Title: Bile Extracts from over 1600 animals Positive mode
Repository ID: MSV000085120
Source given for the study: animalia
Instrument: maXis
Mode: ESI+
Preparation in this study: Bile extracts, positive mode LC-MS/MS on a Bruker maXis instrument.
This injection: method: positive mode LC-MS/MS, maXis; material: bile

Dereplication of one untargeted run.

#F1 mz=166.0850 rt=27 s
mass=102.0439;height=3 mass=103.0276;height=5 mass=103.0526;height=65 [C8H7+ (loss of CH5NO2)] mass=104.0565;height=7 mass=120.0792;height=100 [C8H10N+ phenylalanine immonium] mass=121.0817;height=10
Result: Best structure, with high confidence: Phenylalanine, NC(Cc1ccccc1)C(=O)O (C9H11NO2, [M+H]+). (p = 0.92).
Ranked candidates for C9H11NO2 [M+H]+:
  Phenylalanine, NC(Cc1ccccc1)C(=O)O 0.92
  none of these 0.08

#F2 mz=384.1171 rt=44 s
mass=115.0875;height=7 mass=118.0800;height=7 mass=136.0643;height=27 mass=139.0550;height=6 mass=143.0853;height=6 mass=156.0755;height=14 mass=160.0374;height=8 mass=162.0352;height=6 mass=162.0742;height=17 [C6H12NO4+] mass=188.0554;height=28 mass=190.0645;height=6 mass=192.0512;height=24 [C7H6N5O2+ (loss of C7H12O6)] mass=197.0576;height=5 mass=203.0452;height=8 mass=206.0617;height=25 mass=234.0609;height=24 mass=235.0473;height=6 mass=247.1078;height=9 mass=252.0716;height=100 [C9H10N5O4+ (loss of C5H8O4)] mass=253.0779;height=15 mass=254.1314;height=8 mass=327.0731;height=6
Result: C14H17N5O8, [M+H]+: S-N6-succinyladenosine or an isomer (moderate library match). O=C(O)CC(Nc1ncnc2c1ncn2C1OC(CO)C(O)C1O)C(=O)O

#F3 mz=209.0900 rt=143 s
mass=103.0355;height=5 mass=103.0547;height=30 [C8H7+ (loss of C2H6N2O3)] mass=107.0485;height=3 mass=120.0791;height=100 [C8H10N+ (loss of C2H3NO3)] mass=121.0835;height=11 mass=131.0450;height=4 [C4H7N2O3+ (loss of C6H6)]
Result: C10H13N2O3+; most likely C10H12N2O3 as [M+H]+. No structure assigned. Class: Carboxylic acids and derivatives. (p = 0.97).
Ranked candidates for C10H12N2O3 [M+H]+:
  N-carbamoylphenylalanine, NC(=O)NC(Cc1ccccc1)C(=O)O 0.46
  none of these 0.54

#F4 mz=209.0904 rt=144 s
mass=103.0538;height=31 [C8H7+ (loss of C2H6N2O3)] mass=120.0793;height=100 [C8H10N+ (loss of C2H3NO3)] mass=121.0774;height=10 mass=131.0487;height=4
Result: C10H13N2O3+; most likely C10H12N2O3 as [M+H]+. No structure assigned. Class: Carboxylic acids and derivatives. (p = 0.95).
Ranked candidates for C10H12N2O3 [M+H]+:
  N-carbamoylphenylalanine, NC(=O)NC(Cc1ccccc1)C(=O)O 0.46
  none of these 0.54

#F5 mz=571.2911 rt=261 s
mass=397.3114;height=3 mass=415.3191;height=8 mass=416.3210;height=5 mass=473.3227;height=23 [C27H46NaO5+ (loss of H2O4S)] mass=474.3242;height=6 mass=491.3321;height=100 [C27H48NaO6+ (loss of SO3)] mass=492.3373;height=34 mass=493.3407;height=5 mass=533.2230;height=3
Result: C27H48NaO9S+; most likely C27H48O9S as [M+Na]+. No structure assigned. Class: Steroids and steroid derivatives. (p = 0.99).
Ranked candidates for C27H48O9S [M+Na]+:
  5beta-scymnol sulfate, CC(CCC(O)C(CO)COS(=O)(=O)O)C1CCC2C3C(O)CC4CC(O)CCC4(C)C3CC(O)C12C 0.30
  none of these 0.70

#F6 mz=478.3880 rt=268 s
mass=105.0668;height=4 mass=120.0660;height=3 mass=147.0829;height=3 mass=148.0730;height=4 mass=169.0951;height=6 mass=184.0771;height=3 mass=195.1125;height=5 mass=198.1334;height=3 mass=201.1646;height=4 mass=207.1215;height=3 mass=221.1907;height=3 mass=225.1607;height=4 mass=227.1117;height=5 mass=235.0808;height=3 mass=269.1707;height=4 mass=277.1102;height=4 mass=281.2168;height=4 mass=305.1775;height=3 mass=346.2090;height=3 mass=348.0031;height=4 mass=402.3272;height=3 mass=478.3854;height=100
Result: No annotation.

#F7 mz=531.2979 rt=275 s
mass=145.1009;height=13 [C11H13+] mass=159.1096;height=15 mass=161.1305;height=12 [C12H17+] mass=199.1458;height=10 [C15H19+] mass=201.1631;height=9 [C15H21+] mass=213.1629;height=26 [C16H21+] mass=227.1790;height=19 [C17H23+] mass=253.1929;height=38 [C19H25+] mass=255.2099;height=19 [C19H27+] mass=265.1975;height=10 mass=281.2262;height=15 mass=363.3062;height=12 mass=379.2984;height=12 [C24H43OS+ (loss of C3H4O7)] mass=397.3117;height=47 [C24H45O2S+ (loss of C3H2O6)] mass=398.3125;height=16 mass=415.3204;height=100 [C24H47O3S+ (loss of C3O5)] mass=416.3275;height=31 mass=433.3315;height=17 [C27H45O4+ (loss of H2O4S)] mass=443.2596;height=37 mass=444.2617;height=12 mass=461.2691;height=42 mass=462.2735;height=10
Result: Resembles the [M+H-H2O]+ spectrum of a known compound (CC(CCCC(C)(O)COS(=O)(=O)O)C1CCC2C3C(O)CC4CC(O)CCC4(C)C3CC(O)C12C, m/z 515.3037); the precursor differs by +O. That gives C27H47O8S+. The link is tentative.

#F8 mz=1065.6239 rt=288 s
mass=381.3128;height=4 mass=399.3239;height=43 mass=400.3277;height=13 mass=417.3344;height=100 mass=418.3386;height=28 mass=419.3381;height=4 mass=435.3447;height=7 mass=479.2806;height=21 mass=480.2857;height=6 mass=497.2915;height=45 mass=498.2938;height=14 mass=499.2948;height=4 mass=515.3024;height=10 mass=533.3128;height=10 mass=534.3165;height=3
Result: Composition C54H97O16S2+; not identified further. Class: Steroids and steroid derivatives. (p = 1.00).
Ranked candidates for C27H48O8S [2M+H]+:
  5b-Cyprinol sulfate, CC(CCCC(CO)COS(=O)(=O)O)C1CCC2C3C(O)CC4CC(O)CCC4(C)C3CC(O)C12C 0.24
  CC(CCCC(CO)COS(=O)(=O)O)C1CCC2C3C(O)CC4CC(O)CCC4(C)C3C(O)CC12C 0.07
  CC(CCCC(C)(O)COS(=O)(=O)O)C1CCC2C3C(O)CC4CC(O)CCC4(C)C3CC(O)C12C 0.03
  none of these 0.66

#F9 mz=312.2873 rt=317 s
mass=95.0800;height=3 mass=126.0899;height=4 mass=262.2510;height=9 [C18H32N+ (loss of CH6O2)] mass=264.2656;height=22 [C18H34N+ (loss of CH4O2)] mass=265.2707;height=6 mass=266.2836;height=26 [C18H36N+ (loss of CH2O2)] mass=267.2886;height=7 mass=276.2682;height=10 [C19H34N+ (loss of 2 H2O)] mass=294.2767;height=100 [C19H36NO+ (loss of H2O)] mass=295.2805;height=21 mass=312.2863;height=20 [C19H38NO2+ precursor]
Result: C19H38NO2+; most likely C19H37NO2 as [M+H]+. No structure assigned. (p = 0.70)

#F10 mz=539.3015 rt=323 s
mass=439.3085;height=3 mass=441.3318;height=60 [C27H46NaO3+ (loss of H2O4S)] mass=442.3366;height=18 mass=443.3363;height=4 mass=459.2507;height=5 mass=459.3427;height=100 [C27H48NaO4+ (loss of SO3)] mass=460.3454;height=24 mass=461.3475;height=4 mass=477.3532;height=4
Result: C27H48NaO7S+; most likely C27H48O7S as [M+Na]+. No structure assigned. Class: Steroids and steroid derivatives. (p = 0.95)

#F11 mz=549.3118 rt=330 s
mass=141.0859;height=8 mass=145.0960;height=6 mass=159.1036;height=7 mass=161.1291;height=11 mass=213.1643;height=6 [C13H25S+] mass=215.1804;height=9 [C13H27S+] mass=227.1823;height=14 [C14H27S+] mass=253.1954;height=30 mass=255.2035;height=8 mass=281.2278;height=13 [C18H33S+] mass=282.2215;height=8 mass=361.2902;height=8 mass=379.2964;height=12 mass=397.3086;height=54 [C24H45O2S+ (loss of C3H4O7)] mass=398.3191;height=10 mass=415.3189;height=100 [C24H47O3S+ (loss of C3H2O6)] mass=416.3265;height=15 mass=417.3350;height=6 [C24H49O3S+ (loss of C3O6)] mass=433.3295;height=19 [C24H49O4S+ (loss of C3O5)] mass=434.3282;height=7 mass=453.3386;height=10 mass=471.3531;height=16
Result: C27H49O9S+; most likely C27H48O9S as [M+H]+. No structure assigned. Class: Steroids and steroid derivatives. (p = 0.95).
Ranked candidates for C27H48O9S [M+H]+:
  5beta-scymnol sulfate, CC(CCC(O)C(CO)COS(=O)(=O)O)C1CCC2C3C(O)CC4CC(O)CCC4(C)C3CC(O)C12C 0.30
  none of these 0.70

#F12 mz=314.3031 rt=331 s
mass=109.1022;height=5 mass=121.0991;height=4 mass=266.2826;height=37 [C18H36N+ (loss of CH4O2)] mass=267.2858;height=8 mass=268.2939;height=4 mass=276.2638;height=3 mass=278.2817;height=52 [C19H36N+ (loss of 2 H2O)] mass=279.2855;height=12 mass=295.2815;height=3 mass=296.2919;height=100 [C19H38NO+ (loss of H2O)] mass=297.2953;height=35 mass=298.2980;height=4
Result: C19H40NO2+; most likely C19H39NO2 as [M+H]+. No structure assigned. (p = 0.95)

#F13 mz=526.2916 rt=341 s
mass=95.0841;height=13 [C7H11+] mass=105.0697;height=17 [C8H9+] mass=107.0832;height=7 mass=117.0668;height=7 mass=119.0835;height=23 [C9H11+] mass=121.0984;height=9 mass=129.0701;height=6 [C10H9+] mass=131.0826;height=22 mass=133.0996;height=12 [C10H13+] mass=143.0844;height=8 [C11H11+] mass=145.0971;height=12 mass=147.1171;height=9 [C11H15+] mass=157.1013;height=8 [C12H13+] mass=159.1163;height=11 [C12H15+] mass=161.1301;height=9 [C12H17+] mass=169.1004;height=5 [C13H13+] mass=171.1105;height=7 mass=173.1281;height=5 mass=185.1303;height=5 [C14H17+] mass=354.2782;height=8 [C24H36NO+ (loss of C3H9O6P)] mass=385.2707;height=100 [C25H37O3+ (loss of C2H8NO4P)] mass=386.2738;height=26
Result: lysophosphatidylethanolamine; LPE 22:6; C27H44NO7P; [M+H]+. The chain is known only by its carbons and double bonds.

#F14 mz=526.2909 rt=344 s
mass=98.9840;height=20 [H4O4P+] mass=105.0678;height=22 [C8H9+] mass=107.0863;height=13 mass=117.0676;height=19 mass=119.0847;height=19 [C9H11+] mass=129.0692;height=13 [C10H9+] mass=131.0840;height=15 [C10H11+] mass=133.0970;height=12 mass=143.0843;height=11 [C11H11+] mass=145.1000;height=16 [C11H13+] mass=147.1158;height=10 [C11H15+] mass=155.0104;height=10 mass=157.1009;height=16 [C12H13+] mass=159.1161;height=16 [C12H15+] mass=171.1181;height=15 mass=173.0172;height=14 mass=185.1280;height=8 mass=216.0546;height=9 mass=354.2751;height=35 mass=385.2729;height=100 [C25H37O3+ (loss of C2H8NO4P)] mass=386.2722;height=27 mass=481.2317;height=14 [C25H38O7P+ (loss of C2H7N)]
Result: Fragments are those of a lysophosphatidylethanolamine. Mass fits LPE 22:6, C27H44NO7P, as [M+H]+.

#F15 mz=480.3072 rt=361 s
mass=98.9838;height=5 [H4O4P+] mass=104.1055;height=33 [C5H14NO+] mass=109.0964;height=5 mass=121.0975;height=4 mass=124.9967;height=13 mass=135.1157;height=7 [C10H15+] mass=155.0130;height=6 mass=173.0237;height=6 mass=184.0723;height=70 [C5H15NO4P+] mass=265.2520;height=5 [C18H33O+] mass=308.2934;height=25 [C20H38NO+ (loss of C3H9O6P)] mass=309.2932;height=6 mass=337.2751;height=4 mass=339.2876;height=100 [C21H39O3+ (loss of C2H8NO4P)] mass=340.2422;height=5 mass=340.2913;height=26 mass=421.2126;height=4
Result: Composition C23H47NO7P+; not identified further. Class: Glycerophospholipids. (p = 1.00)

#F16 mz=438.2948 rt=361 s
mass=98.9785;height=5 mass=155.0099;height=6 [C3H8O5P+] mass=266.2831;height=100 [C18H36N+ (loss of C3H9O6P)] mass=267.2852;height=17 mass=284.2928;height=20 [C18H38NO+ (loss of C3H7O5P)] mass=285.2957;height=4 mass=364.2653;height=6 mass=420.2932;height=4 mass=438.2949;height=5 [C21H45NO6P+ precursor]
Result: C21H45NO6P+; most likely C21H44NO6P as [M+H]+. No structure assigned. Class: Glycerophospholipids. (p = 0.97)

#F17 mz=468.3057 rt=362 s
mass=109.0975;height=3 mass=155.0086;height=5 [C3H8O5P+] mass=296.2903;height=14 [C19H38NO+ (loss of C3H9O6P)] mass=327.2880;height=100 [C20H39O3+ (loss of C2H8NO4P)] mass=328.2901;height=21 mass=329.2865;height=4
Result: Lipid: LPE 17:0 (C22H46NO7P, [M+H]+).

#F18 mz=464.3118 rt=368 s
mass=98.9816;height=4 mass=155.0080;height=9 [C3H8O5P+] mass=292.2978;height=100 [C20H38N+ (loss of C3H9O6P)] mass=293.3013;height=20 mass=294.3072;height=5 mass=310.2311;height=3 mass=310.3099;height=34 [C20H40NO+ (loss of C3H7O5P)] mass=311.3139;height=5 mass=327.2820;height=6 mass=390.2685;height=5 mass=446.2986;height=4
Result: C23H47NO6P+; most likely C23H46NO6P as [M+H]+. No structure assigned. Class: Glycerophospholipids. (p = 0.97).
Ranked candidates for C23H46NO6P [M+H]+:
  CCCCCC=CCC=CCCCCCCCCNCCOP(=O)(O)OCC(O)CO (in silico) 0.14
  none of these 0.86

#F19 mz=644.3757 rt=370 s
mass=122.0587;height=11 [C7H8NO+] mass=140.0687;height=9 [C7H10NO2+] mass=152.0693;height=13 [C8H10NO2+] mass=170.0779;height=5 mass=188.0903;height=44 [C8H14NO4+] mass=189.0924;height=5 mass=206.1010;height=9 [C8H16NO5+] mass=220.0351;height=10 [C7H11NO5P+] mass=276.0611;height=4 mass=294.0728;height=7 mass=341.3024;height=100 [C21H41O3+] mass=342.3058;height=24 mass=542.3221;height=11 [C28H49NO7P+ (loss of CH10O5)] mass=543.3251;height=3 mass=560.3317;height=17 [C28H51NO8P+ (loss of CH8O4)] mass=561.3370;height=6
Result: C29H59NO12P+; most likely C29H58NO12P as [M+H]+. No structure assigned. Class: Glycerophospholipids. (p = 0.95).
Ranked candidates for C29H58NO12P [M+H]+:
  CCCCCCCCCCCCCCCCCC(=O)OCC(O)COP(=O)(O)OCCNCC1(O)OCC(O)C(O)C1O 0.32
  CCCCCCCCCCCCCCCCCC(=O)OC(CO)COP(=O)(O)OCCNCC1(O)OCC(O)C(O)C1O 0.17
  none of these 0.51

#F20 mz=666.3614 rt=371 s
mass=184.0652;height=10 mass=206.0193;height=6 mass=228.0832;height=38 mass=242.0154;height=6 mass=246.0958;height=17 [C10H16NO6+] mass=290.0381;height=23 mass=308.0468;height=19 mass=326.0565;height=13 mass=341.3052;height=16 mass=342.2909;height=6 mass=443.2544;height=24 mass=461.2608;height=100 mass=462.2619;height=13 mass=504.3095;height=8 mass=540.0101;height=10 mass=546.3099;height=8 [C25H50NNaO8P+ (loss of C4H8O4)] mass=621.9166;height=8 mass=622.0333;height=51 mass=623.0355;height=10 mass=630.3397;height=22 mass=631.3471;height=9 mass=666.3596;height=28 [C29H58NNaO12P+ precursor]
Result: C29H58NNaO12P+; most likely C29H58NO12P as [M+Na]+. No structure assigned. Class: Glycerophospholipids. (p = 0.94).
Ranked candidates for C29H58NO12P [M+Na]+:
  CCCCCCCCCCCCCCCCCC(=O)OCC(O)COP(=O)(O)OCCNCC1(O)OCC(O)C(O)C1O 0.18
  CCCCCCCCCCCCCCCCCC(=O)OCC(O)COP(=O)(O)OCCNC1OC(CO)C(O)C(O)C1O (in silico) 0.13
  CCCCCCCCCCCCCCCCCC(=O)OC(CO)COP(=O)(O)OCCNCC1(O)OCC(O)C(O)C1O 0.06
  CCCCCCCCCCCCCCCCCC(=O)OCC(O)COP(=O)(O)OCCNC(C=O)C(O)C(O)C(O)CO (in silico) 0.03
  none of these 0.60

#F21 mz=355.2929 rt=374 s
mass=117.0399;height=5 mass=151.0820;height=4 mass=161.0884;height=5 mass=184.0676;height=4 mass=252.2647;height=4 mass=264.2188;height=4 mass=264.2620;height=16 mass=266.2836;height=37 [C18H36N+ (loss of C2H3NO3)] mass=267.2910;height=8 mass=268.1950;height=4 mass=293.2878;height=5 mass=294.2764;height=42 [C19H36NO+ (loss of CH3NO2)] mass=294.3141;height=6 mass=295.2725;height=12 [C18H35N2O+ (loss of C2H4O2)] mass=307.2718;height=5 [C19H35N2O+ (loss of CH4O2)] mass=320.2607;height=6 mass=320.3639;height=4 mass=337.1965;height=6 mass=337.2842;height=100 [C20H37N2O2+ (loss of H2O)] mass=338.2883;height=11 mass=339.2357;height=5 mass=339.2820;height=7
Result: Best ion formula, uncertain: C20H39N2O3+. (p = 0.51)

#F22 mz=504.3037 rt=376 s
mass=109.0937;height=4 mass=120.9648;height=28 mass=141.0177;height=15 mass=145.9966;height=3 [C2H6NNaO3P+] mass=164.0083;height=26 mass=184.0768;height=4 mass=195.0009;height=23 [C3H9NaO6P+] mass=285.2762;height=5 mass=341.2090;height=5 mass=341.3035;height=100 [C21H41O3+ (loss of C2H7NNaO4P)] mass=342.2439;height=4 mass=342.3090;height=22 mass=343.3080;height=4 mass=363.2879;height=5 mass=381.2848;height=4 mass=443.2532;height=4 [C21H41NaO6P+ (loss of C2H7NO)] mass=461.2586;height=51 [C21H43NaO7P+ (loss of C2H5N)] mass=462.2638;height=8 mass=463.2660;height=3 mass=504.3029;height=7 [C23H48NNaO7P+ precursor]
Result: [M+Na]+ of C23H48NO7P. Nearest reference: LPE 18:0; the fit is partial.

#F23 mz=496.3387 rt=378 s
mass=104.1069;height=17 [C5H14NO+] mass=124.9954;height=6 mass=140.0712;height=4 mass=184.0726;height=100 [C5H15NO4P+] mass=185.0760;height=9 mass=186.0779;height=5 mass=313.2737;height=20 mass=314.2751;height=3 mass=315.2793;height=3 mass=322.3152;height=4 mass=353.3071;height=9 mass=478.3012;height=3
Result: LPC 16:0, C24H50NO7P, [M+H]+; lysophosphatidylcholine by its class-specific fragments.

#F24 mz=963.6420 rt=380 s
mass=216.0627;height=6 mass=310.3088;height=6 [C20H40NO+] mass=341.3028;height=100 mass=342.3063;height=23 mass=343.3100;height=3 mass=421.2690;height=11 mass=464.3113;height=26 mass=465.3148;height=7 mass=482.3218;height=85 mass=483.3258;height=23 mass=484.3291;height=4
Result: Composition C46H97N2O14P2+; not identified further. Class: Glycerophospholipids. (p = 0.95)

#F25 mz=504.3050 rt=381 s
mass=120.9630;height=7 mass=145.9950;height=3 mass=176.9869;height=3 mass=195.0028;height=21 mass=341.3029;height=45 [C21H41O3+ (loss of C2H7NNaO4P)] mass=342.3046;height=12 mass=381.2963;height=6 [C21H42NaO4+ (loss of C2H6NO3P)] mass=443.2513;height=16 [C21H41NaO6P+ (loss of C2H7NO)] mass=444.2571;height=4 mass=461.2594;height=100 [C21H43NaO7P+ (loss of C2H5N)] mass=462.2649;height=22 mass=463.2709;height=4 mass=504.3060;height=7 [C23H48NNaO7P+ precursor]
Result: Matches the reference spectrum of LPE 18:0: C23H48NO7P, ion [M+Na]+.
